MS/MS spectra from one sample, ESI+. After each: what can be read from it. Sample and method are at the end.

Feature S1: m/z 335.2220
++++ (> 50 %): 253.1954 [C19H25+] 299.2010 [C20H27O2+]
+++ (20–50 %): 81.0706 [C6H9+] 93.0705 [C7H9+] 95.0861 [C7H11+] 105.0704 [C8H9+] 107.0861 [C8H11+] 109.1017 [C8H13+] 119.0860 [C9H11+] 121.1015 [C9H13+] 133.1013 [C10H13+] 135.1171 [C10H15+] 145.1015 [C11H13+] 147.1172 [C11H15+] 159.1172 [C12H15+] 203.1071 [C13H15O2+] 213.1640 [C16H21+] 259.1699 [C17H23O2+] 271.2061 [C19H27O+] 281.1903 [C20H25O+] 317.2123 [C20H29O3+] 335.2249 [precursor]
Assignment: The ion is C20H31O4+. Retention 856 s.

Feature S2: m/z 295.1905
++++ (> 50 %): 123.0445 [C7H7O2+]
+++ (20–50 %): 137.0601 [C8H9O2+] 277.1808 [C17H25O3+]
++ (5–20 %): 67.0552 [C5H7+] 81.0706 [C6H9+] 83.0863 [C6H11+] 95.0862 [C7H11+] 107.0861 [C8H11+] 111.0446 [C6H7O2+] 121.1017 [C9H13+] 135.1172 [C10H15+] 149.0602 [C9H9O2+] 151.1121 [C10H15O+] 163.0757 [C10H11O2+] 249.1855 [C16H25O2+] 277.2166
+ (≤ 5 %): 71.0864 [C5H11+] 93.0706 [C7H9+] 99.0811 109.1017 [C8H13+] 147.1172 [C11H15+] 231.1748 [C16H23O+]
Assignment: Likely formula C17H26O4 ([M+H]+, ion C17H27O4+). Retention 858 s.
Structure candidates for C17H26O4 [M+H]+, most likely first: O=C(O)CCCCCCCCCCc1cc(O)cc(O)c1 (in silico): 0.17; 11-(3,4-dihydroxyphenyl)undecanoic acid, O=C(O)CCCCCCCCCCc1ccc(O)c(O)c1: 0.08; other: 0.75

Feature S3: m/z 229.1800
++++ (> 50 %): 135.1172 [C10H15+] 175.1486 [C13H19+]
+++ (20–50 %): 119.0860 [C9H11+] 133.1016 [C10H13+]
++ (5–20 %): 69.0708 [C5H9+] 81.0706 [C6H9+] 83.0863 [C6H11+] 85.0655 [C5H9O+] 93.0707 [C7H9+] 95.0862 [C7H11+] 99.0811 [C6H11O+] 105.0704 [C8H9+] 107.0862 [C8H11+] 109.0654 [C7H9O+] 109.1018 [C8H13+] 123.1175 [C9H15+] 147.1174 [C11H15+] 149.1330 153.1277 193.1593 [C13H21O+]
+ (≤ 5 %): 165.1280 193.1232
Assignment: Level 3: related to the [M+H]+ ion of 12-Hydroxy lauric acid, O=C(O)CCCCCCCCCCCO, with +C (+12.0000 Da). So [M+H]+ of C13H24O3. Treat the relationship as a lead only. Retention 858 s.

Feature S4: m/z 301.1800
++++ (> 50 %): 165.0913 [C10H13O2+]
+++ (20–50 %): 283.1699 [C19H23O2+]
++ (5–20 %): 93.0705 [C7H9+] 109.1017 [C8H13+] 125.0965 [C8H13O+] 149.0964 [C10H13O+] 177.0914 [C11H13O2+] 189.0914 [C12H13O2+] 203.1071 [C13H15O2+] 301.1810 [precursor]
+ (≤ 5 %): 81.0706 [C6H9+] 95.0861 [C7H11+] 97.0654 107.0860 [C8H11+] 119.0858 121.1017 137.0965 [C9H13O+] 145.1016 166.0948 191.1065 199.1125 255.1746
Assignment: The ion is C19H25O3+. Retention 860 s.

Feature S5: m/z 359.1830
++++ (> 50 %): 359.1833 [precursor]
+++ (20–50 %): 341.1729 [C19H26NaO4+]
++ (5–20 %): 69.0708 [C5H9+] 81.0705 [C6H9+] 85.0655 [C5H9O+] 93.0706 [C7H9+] 95.0861 [C7H11+] 107.0861 [C8H11+] 109.0654 [C7H9O+] 109.1017 [C8H13+] 111.0809 [C7H11O+] 119.0857 [C9H11+] 121.1017 [C9H13+] 123.1173 [C9H15+] 135.1173 [C10H15+] 147.1170 [C11H15+] 149.1329 [C11H17+] 161.1331 [C12H17+]
+ (≤ 5 %): 67.0551 [C5H7+] 97.0655 [C6H9O+] 133.1016 [C10H13+] 137.0964 [C9H13O+]
Assignment: Likely formula C19H28O5 ([M+Na]+, ion C19H28NaO5+). Retention 861 s.

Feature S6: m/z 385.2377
++++ (> 50 %): 213.1278 [C15H17O+] 231.1384 [C15H19O2+] 367.2274 [C24H31O3+] 385.2381 [precursor]
+++ (20–50 %): 101.0603 [C5H9O2+] 107.0859 [C8H11+] 123.0808 [C8H11O+] 131.0859 [C10H11+] 161.0965 [C11H13O+] 173.0964 [C12H13O+] 185.1326 [C14H17+] 321.2216 [C23H29O+] 349.2169 [C24H29O2+]
++ (5–20 %): 95.0861 [C7H11+] 109.0653 [C7H9O+] 121.1016 [C9H13+] 133.1014 [C10H13+] 137.0964 [C9H13O+] 147.1172 [C11H15+] 163.1119 [C11H15O+] 203.1435 [C14H19O+] 331.2049 [C24H27O+]
Assignment: The ion is C24H33O4+. Retention 861 s.
Structure candidates for C24H32O4 [M+H]+, most likely first: CC(CCC(=O)O)C1CCC2C3C=CC4=CC(=O)CCC4(C)C3CC(=O)C12C: 0.24; other: 0.76

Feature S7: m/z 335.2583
++++ (> 50 %): 281.2270 [C21H29+] 299.2380 [C21H31O+]
+++ (20–50 %): 85.0655 [C5H9O+] 109.1018 [C8H13+] 253.1957 [C19H25+] 255.2115 [C19H27+] 299.2019
++ (5–20 %): 81.0707 [C6H9+] 95.0861 [C7H11+] 107.0861 [C8H11+] 111.0809 [C7H11O+] 135.1172 [C10H15+] 145.1013 [C11H13+] 147.1171 [C11H15+] 159.1171 [C12H15+] 161.1329 [C12H17+] 171.1174 [C13H15+] 175.1486 [C13H19+] 189.1279 [C13H17O+] 199.1483 271.2067 [C19H27O+] 317.2122
Assignment: The ion is C21H35O3+. Likely class: Steroids and steroid derivatives. Retention 862 s.

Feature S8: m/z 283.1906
++++ (> 50 %): 81.0707 [C6H9+] 89.0604 93.0705 [C7H9+] 95.0861 [C7H11+] 107.0860 [C8H11+] 109.1017 [C8H13+] 121.1017 [C9H13+] 135.1172 [C10H15+] 237.1850 [C15H25O2+]
+++ (20–50 %): 67.0551 [C5H7+] 69.0707 [C5H9+] 83.0863 [C6H11+] 105.0705 [C8H9+] 119.0859 [C9H11+] 123.0809 [C8H11O+] 123.1172 [C9H15+] 125.0965 [C8H13O+] 137.0964 [C9H13O+] 147.1172 [C11H15+] 151.1124 [C10H15O+] 247.1703 [C16H23O2+] 265.1807 [C16H25O3+]
Assignment: Likely formula C16H26O4 ([M+H]+, ion C16H27O4+). Retention 862 s.

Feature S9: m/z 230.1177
++++ (> 50 %): 184.1124 [C13H14N+]
+++ (20–50 %): 212.1075 [C14H14NO+]
++ (5–20 %): 67.0551 [C5H7+] 95.0498 [C6H7O+] 117.0578 118.0656 [C8H8N+] 169.0888 230.1178 [precursor]
+ (≤ 5 %): 81.0707 95.0860 107.0863 109.1019 111.0812 130.0653 135.1170 157.1013 170.0966 174.0556 182.0967 185.1161 195.1385 197.0840
Assignment: Likely formula C14H15NO2 ([M+H]+, ion C14H16NO2+). Likely class: Indoles and derivatives. Retention 863 s.
Structure candidates for C14H15NO2 [M+H]+, most likely first: CC1(C)CC1(C(=O)O)c1c[nH]c2ccccc12: 0.07; CC1(C)CC1(C(=O)O)c1cc2ccccc2[nH]1: 0.04; other: 0.89

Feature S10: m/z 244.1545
++++ (> 50 %): 86.0971 [C5H12N+]
+++ (20–50 %): 57.0709 [C4H9+] 85.0655 [C5H9O+]
++ (5–20 %): 132.1022 [C6H14NO2+] 185.0965 198.1494 [C11H20NO2+]
+ (≤ 5 %): 69.0708 [C5H9+] 73.0656 81.0707 [C6H9+] 83.0863 [C6H11+] 95.0863 [C7H11+] 97.0654 [C6H9O+] 99.0811 [C6H11O+] 107.0859 [C8H11+] 109.1016 [C8H13+] 121.1017 [C9H13+] 123.1173 135.1171 [C10H15+] 182.0615 198.0564 209.1174 [C12H17O3+] 209.1538
Assignment: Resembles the [M+H]+ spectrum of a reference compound (CCCCC(=O)NC(CC(C)C)C(=O)O, m/z 216.1594); the precursor differs by +CO. That gives C12H21NO4 ([M+H]+). The link is tentative. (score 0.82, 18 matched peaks). Retention 864 s.

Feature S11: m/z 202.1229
++++ (> 50 %): 202.1232 [precursor]
+++ (20–50 %): 57.0709 [C4H9+] 85.0655 [C5H9O+]
++ (5–20 %): 95.0860 [C7H11+]
+ (≤ 5 %): 55.0551 69.0708 [C5H9+] 71.0498 81.0707 [C6H9+] 83.0862 [C6H11+] 86.0970 [C5H12N+] 93.0705 107.0863 [C8H11+] 109.1017 [C8H13+] 117.9803 118.0655 [C8H8N+] 123.1173 125.0967 142.0652 [C10H8N+] 146.0603 [C9H8NO+] 146.0965 [C10H12N+] 167.1439 183.1754
Assignment: The ion is C13H16NO+. Retention 867 s.

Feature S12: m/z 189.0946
++++ (> 50 %): 123.0808 [C8H11O+] 189.0946 [precursor]
+++ (20–50 %): 81.0706 [C6H9+] 95.0861 [C7H11+] 97.1018 [C7H13+] 106.9051 125.0966 [C8H13O+] 147.9312
++ (5–20 %): 61.0116 [C2H5S+] 67.0551 [C5H7+] 69.0707 [C5H9+] 79.0550 [C6H7+] 83.0864 [C6H11+] 93.0707 [C7H9+] 105.0705 [C8H9+] 107.0862 [C8H11+] 119.0860 [C9H11+] 121.9736 133.1017 143.0863 161.1331 171.0842 [C9H15OS+]
Assignment: The ion is C9H17O2S+. Retention 867 s.

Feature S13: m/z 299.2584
++++ (> 50 %): 69.0707 [C5H9+] 81.0706 [C6H9+] 83.0862 [C6H11+] 95.0862 [C7H11+] 97.1018 [C7H13+] 109.1017 [C8H13+]
+++ (20–50 %): 55.0552 [C4H7+] 57.0709 [C4H9+] 67.0551 [C5H7+] 93.0705 [C7H9+] 107.0861 [C8H11+] 111.1173 [C8H15+] 119.0859 [C9H11+] 121.1016 [C9H13+] 123.0809 [C8H11O+] 123.1173 [C9H15+] 133.1016 [C10H13+] 135.1171 [C10H15+] 147.1172 [C11H15+] 149.1328 [C11H17+] 161.1327 [C12H17+] 163.1486 [C12H19+]
Assignment: The ion is C18H35O3+. Retention 868 s.

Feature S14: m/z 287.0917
++++ (> 50 %): 121.0652 [C8H9O+] 137.0600 [C8H9O2+] 179.0343 [C9H7O4+] 269.0815 [C16H13O4+] 287.0918 [precursor]
+++ (20–50 %): 151.0393 [C8H7O3+] 241.0863 [C15H13O3+]
++ (5–20 %): 67.0552 [C5H7+] 69.0708 [C5H9+] 81.0706 [C6H9+] 83.0863 93.0705 [C7H9+] 95.0861 107.0861 [C8H11+] 109.0654 [C7H9O+] 109.1017 111.1172 121.1016 123.1172 135.1172 153.0184 [C7H5O4+] 259.0970 [C15H15O4+]
Assignment: Likely formula C16H14O5 ([M+H]+, ion C16H15O5+). Retention 869 s.

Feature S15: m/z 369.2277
++++ (> 50 %): 97.0654 [C6H9O+] 107.0861 [C8H11+] 109.1017 [C8H13+] 121.1016 [C9H13+] 123.0809 [C8H11O+] 149.0965 [C10H13O+] 167.1068 [C10H15O2+] 287.2014 [C19H27O2+]
+++ (20–50 %): 69.0707 [C5H9+] 81.0708 [C6H9+] 93.0705 [C7H9+] 95.0861 [C7H11+] 105.0705 [C8H9+] 123.1172 [C9H15+] 125.0964 [C8H13O+] 133.1017 [C10H13+] 137.0966 [C9H13O+] 151.1122 [C10H15O+] 165.0909 [C10H13O2+] 217.1221 305.2091 315.1965 [C20H27O3+]
Assignment: The ion is C20H33O6+. Retention 870 s.

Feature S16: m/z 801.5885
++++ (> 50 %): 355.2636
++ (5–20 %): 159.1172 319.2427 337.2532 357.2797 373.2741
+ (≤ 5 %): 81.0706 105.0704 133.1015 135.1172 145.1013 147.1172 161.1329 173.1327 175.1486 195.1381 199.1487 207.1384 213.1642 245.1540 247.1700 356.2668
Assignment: Unassigned. Retention 871 s.

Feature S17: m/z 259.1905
++++ (> 50 %): 81.0706 [C6H9+] 95.0861 [C7H11+] 155.1433 [C10H19O+] 163.1484 [C12H19+]
+++ (20–50 %): 57.0708 [C4H9+] 67.0551 [C5H7+] 71.0864 [C5H11+] 79.0550 [C6H7+] 85.1019 [C6H13+] 93.0705 [C7H9+] 107.0860 [C8H11+] 121.1017 [C9H13+] 137.1328 [C10H17+] 181.1591 [C12H21O+]
++ (5–20 %): 55.0552 [C4H7+] 69.0708 [C5H9+] 83.0863 [C6H11+] 97.1018 [C7H13+] 109.1017 [C8H13+] 135.1172 [C10H15+] 141.1278 [C9H17O+] 199.1699 [C12H23O2+]
Assignment: Likely formula C14H26O4 ([M+H]+, ion C14H27O4+). Retention 871 s.
Structure candidates for C14H26O4 [M+H]+, most likely first: CCCCCCCCCC(=O)CC(O)CC(=O)O (in silico): 0.17; other: 0.83

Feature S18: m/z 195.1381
++++ (> 50 %): 81.0706 [C6H9+] 135.1171 [C10H15+] 177.0550
+++ (20–50 %): 79.0550 [C6H7+] 93.0705 [C7H9+] 107.0860 [C8H11+] 145.0287 149.1328 [C11H17+] 177.1277 [C12H17O+] 195.1384 [precursor]
++ (5–20 %): 57.0709 [C4H9+] 67.0551 [C5H7+] 83.0498 [C5H7O+] 95.0862 [C7H11+] 97.0655 [C6H9O+] 121.1016 [C9H13+] 125.0601 [C7H9O2+] 133.1015 [C10H13+] 137.0963 [C9H13O+] 139.0757 [C8H11O2+] 159.1170 [C12H15+] 163.0391
Assignment: The ion is C12H19O2+. Retention 871 s.

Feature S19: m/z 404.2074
++++ (> 50 %): 105.0703 [C8H9+]
+++ (20–50 %): 121.0651 [C8H9O+]
++ (5–20 %): 69.0343 [C4H5O+] 93.0705 [C7H9+] 129.0549 [C6H9O3+] 147.0654 [C6H11O4+]
+ (≤ 5 %): 57.0344 61.0293 79.0550 81.0342 83.0499 85.0290 87.0448 91.0397 99.0446 105.0980 106.0739 111.0445 [C6H7O2+] 119.0495
Assignment: Likely formula C22H26O6 ([M+NH4]+, ion C22H30NO6+). Retention 872 s.
Structure candidates for C22H26O6 [M+NH4]+, most likely first: Cc1ccc(C2OC3COC(c4ccc(C)cc4)OC3C(C(O)CO)O2)cc1: 0.47; Cc1ccc(C2OCC(C(O)C(O)C3COC(c4ccc(C)cc4)O3)O2)cc1: 0.09; Cc1ccccc1C1OC2COC(c3ccccc3C)OC2C(C(O)CO)O1: 0.04; Cc1ccc(C2OCC(C3OC(c4ccc(C)cc4)OC3C(O)CO)O2)cc1: 0.03; other: 0.37

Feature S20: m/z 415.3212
++++ (> 50 %): 255.2113 [C19H27+] 397.3111 [C27H41O2+]
+++ (20–50 %): 81.0706 [C6H9+] 95.0862 [C7H11+] 97.1017 [C7H13+] 107.0861 [C8H11+] 147.1170 [C11H15+] 159.1172 [C12H15+] 161.1329 [C12H17+] 213.1644 [C16H21+] 254.2034 [C19H26+•]
++ (5–20 %): 93.0705 [C7H9+] 109.1018 [C8H13+] 121.1016 [C9H13+] 135.1173 [C10H15+] 145.1016 [C11H13+] 187.1485 [C14H19+] 201.1646 [C15H21+] 215.1801 [C16H23+] 241.1955 [C18H25+] 253.1958 [C19H25+] 357.2793 [C24H37O2+]
Assignment: The ion is C27H43O3+. Likely class: Steroids and steroid derivatives. Retention 872 s.

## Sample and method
Species: Mus musculus
Acquired on: Q-Exactive
Preparation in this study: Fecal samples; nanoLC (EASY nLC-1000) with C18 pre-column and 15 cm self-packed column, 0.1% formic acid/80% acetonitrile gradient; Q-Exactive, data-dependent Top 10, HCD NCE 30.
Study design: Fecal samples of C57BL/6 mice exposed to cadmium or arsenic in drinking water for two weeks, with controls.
Strain: C57BL/6
Medium: drinking water
Method: nanoLC Q-Exactive positive DDA
Material: feces
Time: 2 weeks exposure
Dataset: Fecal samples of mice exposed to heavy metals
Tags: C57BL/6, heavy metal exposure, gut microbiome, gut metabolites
